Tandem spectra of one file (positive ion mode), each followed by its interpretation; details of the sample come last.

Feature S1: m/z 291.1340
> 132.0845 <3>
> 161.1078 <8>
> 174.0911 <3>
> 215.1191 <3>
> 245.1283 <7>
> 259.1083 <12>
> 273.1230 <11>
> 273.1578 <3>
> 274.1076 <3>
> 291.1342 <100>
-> Ion formula C15H19N2O4+; adduct and structure open. Eluted at 3.6 min.
Peaks: 161.1078: C10H13N2+; 174.0911: C11H12NO+; 215.1191: C13H15N2O+ (C2H4O3 lost); 245.1283: C14H17N2O2+ (CH2O2 lost); 259.1083: C14H15N2O3+ (CH4O lost); 273.1230: C15H17N2O3+ (H2O lost); 274.1076: C15H16NO4+ (NH3 lost); 291.1342: precursor

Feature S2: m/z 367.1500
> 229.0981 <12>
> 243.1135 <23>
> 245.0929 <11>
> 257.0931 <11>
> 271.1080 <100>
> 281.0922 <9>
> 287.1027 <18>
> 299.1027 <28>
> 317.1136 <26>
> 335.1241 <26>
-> C17H23N2O7+; most likely C17H22N2O7 as [M+H]+. No structure assigned. Eluted at 3.3 min.
Peaks: 229.0981: C13H13N2O2+; 243.1135: C14H15N2O2+; 245.0929: C13H13N2O3+; 257.0931: C14H13N2O3+; 271.1080: C15H15N2O3+ (C2H8O4 lost); 281.0922: C16H13N2O3+ (CH10O4 lost); 287.1027: C15H15N2O4+ (C2H8O3 lost); 299.1027: C16H15N2O4+ (CH8O3 lost); 317.1136: C16H17N2O5+ (CH6O2 lost); 335.1241: C16H19N2O6+ (CH4O lost)

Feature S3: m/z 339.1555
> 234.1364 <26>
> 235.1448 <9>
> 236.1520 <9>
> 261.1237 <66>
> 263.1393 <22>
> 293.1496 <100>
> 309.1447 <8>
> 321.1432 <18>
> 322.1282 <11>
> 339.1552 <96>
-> Ion formula C16H23N2O6+; adduct and structure open. Eluted at 3.6 min.
Peaks: 234.1364: C13H18N2O2+•; 235.1448: C13H19N2O2+; 261.1237: C14H17N2O3+ (C2H6O3 lost); 263.1393: C14H19N2O3+ (C2H4O3 lost); 293.1496: C15H21N2O4+ (CH2O2 lost); 309.1447: C15H21N2O5+ (CH2O lost); 322.1282: C16H20NO6+ (NH3 lost); 339.1552: precursor

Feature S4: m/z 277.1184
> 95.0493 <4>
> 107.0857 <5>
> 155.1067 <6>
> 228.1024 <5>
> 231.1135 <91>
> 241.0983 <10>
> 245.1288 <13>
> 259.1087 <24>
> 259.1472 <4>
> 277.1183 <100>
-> Ion formula C14H17N2O4+; adduct and structure open. Eluted at 3.6 min.
Peaks: 95.0493: C6H7O+; 107.0857: C8H11+; 231.1135: C13H15N2O2+ (CH2O2 lost); 241.0983: C14H13N2O2+ (2 H2O lost); 259.1087: C14H15N2O3+ (H2O lost); 277.1183: precursor

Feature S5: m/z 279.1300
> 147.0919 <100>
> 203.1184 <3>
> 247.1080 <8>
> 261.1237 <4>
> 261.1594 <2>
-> Unknown. Eluted at 3.2 min.

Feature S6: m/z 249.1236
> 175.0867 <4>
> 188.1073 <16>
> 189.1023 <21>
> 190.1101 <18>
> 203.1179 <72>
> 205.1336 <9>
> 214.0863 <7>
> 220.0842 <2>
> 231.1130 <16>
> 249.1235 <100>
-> Ion formula C13H17N2O3+; adduct and structure open. Eluted at 3.4 min.
Peaks: 175.0867: C10H11N2O+ (C3H6O2 lost); 188.1073: C12H14NO+ (CH3NO2 lost); 189.1023: C11H13N2O+ (C2H4O2 lost); 190.1101: C11H14N2O+•; 203.1179: C12H15N2O+ (CH2O2 lost); 205.1336: C12H17N2O+ (CO2 lost); 214.0863: C13H12NO2+ (H2O + NH3 lost); 231.1130: C13H15N2O2+ (H2O lost); 249.1235: precursor

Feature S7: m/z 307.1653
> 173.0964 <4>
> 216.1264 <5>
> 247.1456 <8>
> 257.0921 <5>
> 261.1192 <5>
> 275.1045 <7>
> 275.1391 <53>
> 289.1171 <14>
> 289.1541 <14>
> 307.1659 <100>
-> Ion formula C16H23N2O4+; adduct and structure open. Eluted at 3.8 min.
Peaks: 173.0964: C12H13O+; 216.1264: C13H16N2O+•; 275.1391: C15H19N2O3+ (CH4O lost); 289.1541: C16H21N2O3+ (H2O lost); 307.1659: precursor

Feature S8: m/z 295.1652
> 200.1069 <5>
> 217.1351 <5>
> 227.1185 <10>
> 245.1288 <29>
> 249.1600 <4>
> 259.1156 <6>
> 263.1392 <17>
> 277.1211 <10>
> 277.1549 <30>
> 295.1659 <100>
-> Ion formula probably C15H23N2O4+. Eluted at 3.3 min.
Peaks: 200.1069: C13H14NO+ (C2H9NO3 lost); 227.1185: C14H15N2O+ (CH8O3 lost); 245.1288: C14H17N2O2+ (CH6O2 lost); 249.1600: C14H21N2O2+ (CH2O2 lost); 263.1392: C14H19N2O3+ (CH4O lost); 277.1549: C15H21N2O3+ (H2O lost); 295.1659: precursor

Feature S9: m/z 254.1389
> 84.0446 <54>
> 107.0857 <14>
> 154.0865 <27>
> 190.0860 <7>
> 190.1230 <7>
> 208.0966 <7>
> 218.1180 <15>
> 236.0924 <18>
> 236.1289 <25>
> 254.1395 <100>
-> Ion formula C13H20NO4+; adduct and structure open. Eluted at 3.4 min.
Peaks: 84.0446: C4H6NO+; 107.0857: C8H11+; 154.0865: C8H12NO2+; 190.0860: C11H12NO2+ (C2H8O2 lost); 190.1230: C12H16NO+ (CH2O2 + H2O lost); 208.0966: C11H14NO3+ (C2H6O lost); 218.1180: C13H16NO2+ (2 H2O lost); 236.1289: C13H18NO3+ (H2O lost); 254.1395: precursor

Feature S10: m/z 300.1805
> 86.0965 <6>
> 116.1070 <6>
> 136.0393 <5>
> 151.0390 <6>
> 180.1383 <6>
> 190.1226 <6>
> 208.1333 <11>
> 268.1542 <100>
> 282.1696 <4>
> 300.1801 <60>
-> Ion formula C15H26NO5+; adduct and structure open. Eluted at 3.7 min.
Peaks: 86.0965: C5H12N+; 116.1070: C6H14NO+; 136.0393: C7H6NO2+; 151.0390: C8H7O3+; 180.1383: C11H18NO+; 190.1226: C12H16NO+; 208.1333: C12H18NO2+ (C3H8O3 lost); 268.1542: C14H22NO4+ (CH4O lost); 282.1696: C15H24NO4+ (H2O lost); 300.1801: precursor

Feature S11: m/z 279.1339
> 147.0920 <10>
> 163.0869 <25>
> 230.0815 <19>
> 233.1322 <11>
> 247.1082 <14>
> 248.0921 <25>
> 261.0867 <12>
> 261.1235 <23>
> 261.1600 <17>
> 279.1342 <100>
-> Ion formula C14H19N2O4+; adduct and structure open. Eluted at 3.4 min.
Peaks: 147.0920: C9H11N2+; 163.0869: C9H11N2O+; 230.0815: C13H12NO3+ (CH7NO lost); 247.1082: C13H15N2O3+ (CH4O lost); 248.0921: C13H14NO4+ (CH5N lost); 261.1235: C14H17N2O3+ (H2O lost); 279.1342: precursor

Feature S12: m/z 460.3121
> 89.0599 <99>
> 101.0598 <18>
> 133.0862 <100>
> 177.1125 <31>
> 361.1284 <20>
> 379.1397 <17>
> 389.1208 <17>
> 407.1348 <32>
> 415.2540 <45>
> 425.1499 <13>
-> C20H46NO10+; most likely C20H42O10 as [M+NH4]+. No structure assigned. Likely class: Organooxygen compounds. Eluted at 3.8 min.
Peaks: 89.0599: C4H9O2+; 101.0598: C5H9O2+; 133.0862: C6H13O3+; 177.1125: C8H17O4+; 415.2540: C18H39O10+ (C2H7N lost)

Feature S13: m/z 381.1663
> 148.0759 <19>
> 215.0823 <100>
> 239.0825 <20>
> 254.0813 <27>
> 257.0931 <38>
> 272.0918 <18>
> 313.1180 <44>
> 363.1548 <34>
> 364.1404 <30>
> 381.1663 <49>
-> C18H25N2O7+; most likely C18H24N2O7 as [M+H]+. No structure assigned. Eluted at 3.2 min.
Peaks: 148.0759: C9H10NO+; 215.0823: C12H11N2O2+; 254.0813: C15H12NO3+; 272.0918: C15H14NO4+; 313.1180: C17H17N2O4+ (CH8O3 lost); 363.1548: C18H23N2O6+ (H2O lost); 364.1404: C18H22NO7+ (NH3 lost); 381.1663: precursor

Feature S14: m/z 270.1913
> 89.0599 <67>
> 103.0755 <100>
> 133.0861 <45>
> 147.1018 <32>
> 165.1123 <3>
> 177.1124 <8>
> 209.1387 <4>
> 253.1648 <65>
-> 2,5,8,11,14-Pentaoxahexadecan-16-ol, COCCOCCOCCOCCOCCO; C11H24O6, [M+NH4]+. No standard was run. Likely class: Organooxygen compounds. Eluted at 3.3 min.
Possible structures for C11H24O6 [M+NH4]+ (probability): 2,5,8,11,14-Pentaoxahexadecan-16-ol, COCCOCCOCCOCCOCCO: 0.95; something else: 0.05
Peaks: 89.0599: C4H9O2+; 103.0755: C5H11O2+ (piece *CCOCCOC); 133.0861: C6H13O3+; 147.1018: C7H15O3+ (piece *CCOCCOCCOC); 177.1124: C8H17O4+ (C3H11NO2 lost); 253.1648: C11H25O6+ (NH3 lost)

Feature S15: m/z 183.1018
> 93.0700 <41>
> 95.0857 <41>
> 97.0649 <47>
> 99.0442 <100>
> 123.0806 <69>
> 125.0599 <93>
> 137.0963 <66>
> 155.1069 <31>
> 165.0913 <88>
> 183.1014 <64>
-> Ion formula C10H15O3+; adduct and structure open. Eluted at 3.2 min.
Peaks: 93.0700: C7H9+ (C3H6O3 lost); 95.0857: C7H11+ (C3H4O3 lost); 97.0649: C6H9O+ (C4H6O2 lost); 99.0442: C5H7O2+ (C5H8O lost); 123.0806: C8H11O+ (C2H4O2 lost); 125.0599: C7H9O2+ (C3H6O lost); 137.0963: C9H13O+ (CH2O2 lost); 155.1069: C9H15O2+ (CO lost); 165.0913: C10H13O2+ (H2O lost); 183.1014: precursor

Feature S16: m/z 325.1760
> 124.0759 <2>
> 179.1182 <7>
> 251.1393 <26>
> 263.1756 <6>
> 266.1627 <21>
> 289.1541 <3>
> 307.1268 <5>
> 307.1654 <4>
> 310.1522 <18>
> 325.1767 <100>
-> Ion formula probably C16H25N2O5+. Eluted at 3.5 min.
Peaks: 124.0759: C7H10NO+; 179.1182: C10H15N2O+; 251.1393: C13H19N2O3+ (C3H6O2 lost); 263.1756: C15H23N2O2+ (CH2O3 lost); 266.1627: C14H22N2O3+•; 289.1541: C16H21N2O3+ (2 H2O lost); 307.1654: C16H23N2O4+ (H2O lost); 310.1522: C15H22N2O5+•; 325.1767: precursor

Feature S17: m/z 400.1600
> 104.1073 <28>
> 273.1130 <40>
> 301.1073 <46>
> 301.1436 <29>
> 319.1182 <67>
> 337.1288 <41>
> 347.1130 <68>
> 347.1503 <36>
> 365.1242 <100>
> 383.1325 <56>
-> Ion formula C18H26NO9+; adduct and structure open. Eluted at 3.7 min.
Peaks: 273.1130: C16H17O4+; 301.1073: C17H17O5+ (CH9NO4 lost); 319.1182: C17H19O6+ (CH7NO3 lost); 337.1288: C17H21O7+ (CH5NO2 lost); 347.1130: C18H19O7+ (2 H2O + NH3 lost); 365.1242: C18H21O8+ (H2O + NH3 lost)

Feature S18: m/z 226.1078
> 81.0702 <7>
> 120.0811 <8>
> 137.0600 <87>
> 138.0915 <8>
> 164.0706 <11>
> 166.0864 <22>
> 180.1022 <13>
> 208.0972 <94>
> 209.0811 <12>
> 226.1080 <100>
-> C11H16NO4+; most likely C11H15NO4 as [M+H]+. No structure assigned. Eluted at 3.1 min.
Peaks: 81.0702: C6H9+; 120.0811: C8H10N+; 137.0600: C8H9O2+ (C3H7NO2 lost); 138.0915: C8H12NO+ (C3H4O3 lost); 164.0706: C9H10NO2+ (C2H6O2 lost); 166.0864: C9H12NO2+ (C2H4O2 lost); 180.1022: C10H14NO2+ (CH2O2 lost); 208.0972: C11H14NO3+ (H2O lost); 209.0811: C11H13O4+ (NH3 lost); 226.1080: precursor

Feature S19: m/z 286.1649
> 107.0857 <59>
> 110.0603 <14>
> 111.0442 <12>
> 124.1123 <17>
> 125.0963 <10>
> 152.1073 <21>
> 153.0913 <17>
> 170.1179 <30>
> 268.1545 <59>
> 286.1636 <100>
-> Ion formula C14H24NO5+; adduct and structure open. Eluted at 3.6 min.
Peaks: 107.0857: C8H11+; 110.0603: C6H8NO+; 111.0442: C6H7O2+; 124.1123: C8H14N+; 125.0963: C8H13O+; 152.1073: C9H14NO+; 153.0913: C9H13O2+; 170.1179: C9H16NO2+; 268.1545: C14H22NO4+ (H2O lost); 286.1636: precursor

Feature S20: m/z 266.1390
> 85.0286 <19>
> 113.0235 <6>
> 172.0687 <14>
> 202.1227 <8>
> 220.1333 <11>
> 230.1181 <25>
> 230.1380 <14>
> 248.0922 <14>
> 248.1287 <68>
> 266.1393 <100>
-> Ion formula C14H20NO4+; adduct and structure open. Eluted at 3.5 min.
Peaks: 85.0286: C4H5O2+; 113.0235: C5H5O3+; 202.1227: C13H16NO+ (CH2O2 + H2O lost); 220.1333: C13H18NO2+ (CH2O2 lost); 230.1181: C14H16NO2+ (2 H2O lost); 248.1287: C14H18NO3+ (H2O lost); 266.1393: precursor

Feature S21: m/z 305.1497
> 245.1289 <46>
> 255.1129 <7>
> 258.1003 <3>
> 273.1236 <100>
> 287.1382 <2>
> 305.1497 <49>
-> Ion formula C16H21N2O4+; adduct and structure open. Eluted at 3.3 min.
Peaks: 245.1289: C14H17N2O2+ (C2H4O2 lost); 255.1129: C15H15N2O2+ (CH6O2 lost); 273.1236: C15H17N2O3+ (CH4O lost); 305.1497: precursor

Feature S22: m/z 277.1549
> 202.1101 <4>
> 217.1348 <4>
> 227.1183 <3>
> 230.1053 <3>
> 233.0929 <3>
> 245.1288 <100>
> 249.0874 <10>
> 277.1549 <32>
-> Ion formula probably C15H21N2O3+. Eluted at 3.8 min.
Peaks: 245.1288: C14H17N2O2+ (CH4O lost); 277.1549: precursor

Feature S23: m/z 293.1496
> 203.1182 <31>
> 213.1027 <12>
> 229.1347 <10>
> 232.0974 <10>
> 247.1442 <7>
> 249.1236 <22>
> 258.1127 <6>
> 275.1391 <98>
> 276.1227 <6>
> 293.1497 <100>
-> Ion formula C15H21N2O4+; adduct and structure open. Eluted at 3.4 min.
Peaks: 203.1182: C12H15N2O+ (C3H6O3 lost); 213.1027: C13H13N2O+ (C2H8O3 lost); 229.1347: C14H17N2O+ (CH2O2 + H2O lost); 232.0974: C13H14NO3+ (C2H7NO lost); 247.1442: C14H19N2O2+ (CH2O2 lost); 249.1236: C13H17N2O3+ (C2H4O lost); 258.1127: C15H16NO3+ (H2O + NH3 lost); 275.1391: C15H19N2O3+ (H2O lost); 276.1227: C15H18NO4+ (NH3 lost); 293.1497: precursor

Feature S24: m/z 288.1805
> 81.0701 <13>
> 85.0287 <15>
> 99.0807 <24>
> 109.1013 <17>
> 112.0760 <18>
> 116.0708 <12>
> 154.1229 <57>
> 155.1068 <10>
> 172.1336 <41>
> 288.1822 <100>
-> Ion formula probably C14H26NO5+. Eluted at 3.2 min.
Peaks: 81.0701: C6H9+; 85.0287: C4H5O2+; 99.0807: C6H11O+; 109.1013: C8H13+; 112.0760: C6H10NO+; 116.0708: C5H10NO2+; 154.1229: C9H16NO+; 155.1068: C9H15O2+; 172.1336: C9H18NO2+; 288.1822: precursor

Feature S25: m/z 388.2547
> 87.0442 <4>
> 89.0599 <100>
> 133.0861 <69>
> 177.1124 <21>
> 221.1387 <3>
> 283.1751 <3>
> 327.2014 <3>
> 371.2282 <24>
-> Octaethylene glycol, OCCOCCOCCOCCOCCOCCOCCOCCO; C16H34O9, [M+NH4]+. No standard was run. Likely class: Organooxygen compounds. Eluted at 3.6 min.
Possible structures for C16H34O9 [M+NH4]+ (probability): Octaethylene glycol, OCCOCCOCCOCCOCCOCCOCCOCCO: 0.91; something else: 0.09
Peaks: 89.0599: C4H9O2+ (piece *CCOCCO); 133.0861: C6H13O3+ (piece *CCOCCOCCO); 177.1124: C8H17O4+ (piece *CCOCCOCCOCCO); 371.2282: C16H35O9+ (NH3 lost)

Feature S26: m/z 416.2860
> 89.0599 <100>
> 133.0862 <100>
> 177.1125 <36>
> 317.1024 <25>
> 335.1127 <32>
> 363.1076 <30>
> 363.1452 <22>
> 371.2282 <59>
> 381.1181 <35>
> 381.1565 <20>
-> C18H42NO9+; most likely C18H38O9 as [M+NH4]+. No structure assigned. Likely class: Organooxygen compounds. Eluted at 3.6 min.
Peaks: 89.0599: C4H9O2+; 133.0862: C6H13O3+; 177.1125: C8H17O4+; 371.2282: C16H35O9+ (C2H7N lost)

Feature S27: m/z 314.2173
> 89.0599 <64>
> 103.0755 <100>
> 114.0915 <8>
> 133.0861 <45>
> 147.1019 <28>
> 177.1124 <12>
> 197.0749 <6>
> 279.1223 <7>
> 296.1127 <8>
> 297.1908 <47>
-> C13H32NO7+; most likely C13H28O7 as [M+NH4]+. No structure assigned. Eluted at 3.7 min.
Possible structures for C13H28O7 [M+NH4]+ (probability): hexaethylene glycol monomethyl ether, COCCOCCOCCOCCOCCOCCO: 0.46; something else: 0.54
Peaks: 89.0599: C4H9O2+; 103.0755: C5H11O2+; 133.0861: C6H13O3+; 147.1019: C7H15O3+; 297.1908: C13H29O7+ (NH3 lost)

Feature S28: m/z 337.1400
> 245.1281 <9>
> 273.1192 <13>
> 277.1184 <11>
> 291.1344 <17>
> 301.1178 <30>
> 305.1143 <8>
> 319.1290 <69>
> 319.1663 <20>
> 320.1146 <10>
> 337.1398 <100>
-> Ion formula C16H21N2O6+; adduct and structure open. Eluted at 3.1 min.
Peaks: 245.1281: C14H17N2O2+ (C2H4O4 lost); 277.1184: C14H17N2O4+ (C2H4O2 lost); 291.1344: C15H19N2O4+ (CH2O2 lost); 301.1178: C16H17N2O4+ (2 H2O lost); 305.1143: C15H17N2O5+ (CH4O lost); 319.1290: C16H19N2O5+ (H2O lost); 337.1398: precursor

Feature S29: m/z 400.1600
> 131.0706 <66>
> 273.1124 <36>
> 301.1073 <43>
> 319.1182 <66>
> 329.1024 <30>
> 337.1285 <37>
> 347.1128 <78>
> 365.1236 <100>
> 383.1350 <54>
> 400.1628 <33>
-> C18H26NO9+; most likely C18H22O9 as [M+NH4]+. No structure assigned. Eluted at 3.3 min.
Peaks: 131.0706: C6H11O3+; 273.1124: C16H17O4+; 301.1073: C17H17O5+ (CH9NO4 lost); 319.1182: C17H19O6+ (CH7NO3 lost); 329.1024: C18H17O6+ (H9NO3 lost); 337.1285: C17H21O7+ (CH5NO2 lost); 347.1128: C18H19O7+ (2 H2O + NH3 lost); 365.1236: C18H21O8+ (H2O + NH3 lost); 383.1350: C18H23O9+ (NH3 lost); 400.1628: precursor

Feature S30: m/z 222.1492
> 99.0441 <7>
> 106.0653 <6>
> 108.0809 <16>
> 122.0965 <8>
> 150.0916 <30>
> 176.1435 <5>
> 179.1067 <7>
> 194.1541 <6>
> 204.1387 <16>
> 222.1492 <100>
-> Ion formula C13H20NO2+; adduct and structure open. Eluted at 3.6 min.
Peaks: 99.0441: C5H7O2+; 106.0653: C7H8N+; 108.0809: C7H10N+; 122.0965: C8H12N+; 150.0916: C9H12NO+ (C4H8O lost); 176.1435: C12H18N+ (CH2O2 lost); 179.1067: C11H15O2+ (C2H5N lost); 194.1541: C12H20NO+ (CO lost); 204.1387: C13H18NO+ (H2O lost); 222.1492: precursor

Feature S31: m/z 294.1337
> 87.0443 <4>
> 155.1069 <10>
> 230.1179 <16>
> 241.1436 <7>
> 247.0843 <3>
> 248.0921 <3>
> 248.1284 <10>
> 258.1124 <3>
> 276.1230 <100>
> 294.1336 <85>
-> C15H20NO5+; most likely C15H19NO5 as [M+H]+. No structure assigned. Eluted at 3.6 min.
Peaks: 87.0443: C4H7O2+; 155.1069: C9H15O2+; 230.1179: C14H16NO2+ (CH2O2 + H2O lost); 248.1284: C14H18NO3+ (CH2O2 lost); 276.1230: C15H18NO4+ (H2O lost); 294.1336: precursor

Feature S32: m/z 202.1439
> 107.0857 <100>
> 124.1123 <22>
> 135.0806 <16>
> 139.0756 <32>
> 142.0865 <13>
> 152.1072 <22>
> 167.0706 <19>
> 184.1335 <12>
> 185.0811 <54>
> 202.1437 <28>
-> Ion formula C10H20NO3+; adduct and structure open. Eluted at 3.7 min.
Peaks: 107.0857: C8H11+ (C2H9NO3 lost); 124.1123: C8H14N+ (C2H6O3 lost); 135.0806: C9H11O+ (CH9NO2 lost); 139.0756: C8H11O2+ (C2H9NO lost); 142.0865: C7H12NO2+ (C3H8O lost); 152.1072: C9H14NO+ (CH6O2 lost); 184.1335: C10H18NO2+ (H2O lost); 202.1437: precursor

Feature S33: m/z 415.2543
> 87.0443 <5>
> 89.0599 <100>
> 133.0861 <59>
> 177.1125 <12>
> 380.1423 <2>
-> Level 3: C18H38O10 | [M+H]+ | Nonaethylene glycol or isomer | OCCOCCOCCOCCOCCOCCOCCOCCOCCO. (Organooxygen compounds). Eluted at 3.8 min.
Peaks: 87.0443: C4H7O2+; 89.0599: C4H9O2+; 133.0861: C6H13O3+; 177.1125: C8H17O4+

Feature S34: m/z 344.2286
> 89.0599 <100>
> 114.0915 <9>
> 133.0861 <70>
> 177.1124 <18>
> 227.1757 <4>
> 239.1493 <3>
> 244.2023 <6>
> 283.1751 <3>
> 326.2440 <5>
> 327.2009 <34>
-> heptaethylene glycol, OCCOCCOCCOCCOCCOCCOCCO; C14H30O8, [M+NH4]+. No standard was run. Likely class: Organooxygen compounds. Eluted at 3.3 min.
Possible structures for C14H30O8 [M+NH4]+ (probability): heptaethylene glycol, OCCOCCOCCOCCOCCOCCOCCO: 0.95; something else: 0.05
Peaks: 89.0599: C4H9O2+ (piece *CCOCCO); 133.0861: C6H13O3+ (piece *CCOCCOCCO); 177.1124: C8H17O4+ (piece *CCOCCOCCOCCO); 327.2009: C14H31O8+ (NH3 lost)

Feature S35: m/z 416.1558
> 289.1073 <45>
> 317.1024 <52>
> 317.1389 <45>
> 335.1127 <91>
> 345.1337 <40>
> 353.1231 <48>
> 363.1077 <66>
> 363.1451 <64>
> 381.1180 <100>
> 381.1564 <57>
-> C18H26NO10+; most likely C18H22O10 as [M+NH4]+. No structure assigned. Eluted at 3.7 min.
Peaks: 289.1073: C16H17O5+; 317.1024: C17H17O6+ (CH9NO4 lost); 335.1127: C17H19O7+ (CH7NO3 lost); 353.1231: C17H21O8+ (CH5NO2 lost); 363.1077: C18H19O8+ (2 H2O + NH3 lost); 381.1180: C18H21O9+ (H2O + NH3 lost)

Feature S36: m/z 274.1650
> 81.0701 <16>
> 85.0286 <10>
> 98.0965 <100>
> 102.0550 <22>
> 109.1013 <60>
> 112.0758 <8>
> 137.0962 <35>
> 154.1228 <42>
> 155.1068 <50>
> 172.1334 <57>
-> Ion formula probably C13H24NO5+. Eluted at 3.4 min.
Peaks: 81.0701: C6H9+; 85.0286: C4H5O2+; 98.0965: C6H12N+; 102.0550: C4H8NO2+; 109.1013: C8H13+; 112.0758: C6H10NO+; 137.0962: C9H13O+; 154.1228: C9H16NO+; 155.1068: C9H15O2+; 172.1334: C9H18NO2+

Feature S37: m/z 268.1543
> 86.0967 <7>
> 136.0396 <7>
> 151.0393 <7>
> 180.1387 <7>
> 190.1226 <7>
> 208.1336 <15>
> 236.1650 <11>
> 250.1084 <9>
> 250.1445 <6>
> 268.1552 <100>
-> Ion formula C14H22NO4+; adduct and structure open. Eluted at 3.6 min.
Peaks: 86.0967: C5H12N+; 136.0396: C7H6NO2+; 151.0393: C8H7O3+; 180.1387: C11H18NO+ (C3H4O3 lost); 190.1226: C12H16NO+ (C2H6O3 lost); 208.1336: C12H18NO2+ (C2H4O2 lost); 250.1445: C14H20NO3+ (H2O lost); 268.1552: precursor

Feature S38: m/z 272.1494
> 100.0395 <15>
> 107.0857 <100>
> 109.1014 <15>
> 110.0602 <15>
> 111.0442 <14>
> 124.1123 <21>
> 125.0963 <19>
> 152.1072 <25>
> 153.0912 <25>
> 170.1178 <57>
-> Ion formula C13H22NO5+; adduct and structure open. Eluted at 3.4 min.
Peaks: 100.0395: C4H6NO2+; 107.0857: C8H11+; 109.1014: C8H13+; 110.0602: C6H8NO+; 111.0442: C6H7O2+; 124.1123: C8H14N+; 125.0963: C8H13O+; 152.1072: C9H14NO+; 153.0912: C9H13O2+; 170.1178: C9H16NO2+

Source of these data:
Source given for the study: environmental samples
MS platform: Q Exactive
Study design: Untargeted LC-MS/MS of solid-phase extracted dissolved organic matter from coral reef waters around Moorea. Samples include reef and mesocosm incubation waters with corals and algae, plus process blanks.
Setting: coral reef, Moorea
Material: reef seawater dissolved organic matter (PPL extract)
Extract: solid-phase extraction (PPL)
Title: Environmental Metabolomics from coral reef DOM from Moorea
